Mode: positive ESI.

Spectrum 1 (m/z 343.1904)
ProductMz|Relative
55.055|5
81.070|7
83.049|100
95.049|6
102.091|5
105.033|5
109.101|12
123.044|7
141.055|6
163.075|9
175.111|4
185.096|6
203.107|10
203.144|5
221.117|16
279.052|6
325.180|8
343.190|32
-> Composition C21H27O4+; not identified further. Retention time: 6.4 min.
Peak assignments: 55.055 = C4H7+; 81.070 = C6H9+; 83.049 = C5H7O+; 95.049 = C6H7O+; 105.033 = C7H5O+; 109.101 = C8H13+; 123.044 = C7H7O2+; 141.055 = C7H9O3+; 163.075 = C10H11O2+; 185.096 = C13H13O+; 203.107 = C13H15O2+; 203.144 = C14H19O+; 221.117 = C13H17O3+; 325.180 = C21H25O3+; 343.190 = precursor

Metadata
Acquired on: Q Exactive
Material: altertoxin II
Method: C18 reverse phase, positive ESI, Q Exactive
Extract: ethyl acetate
Run type: standard
Data set: Chemical and Genetic Fungal Diversity
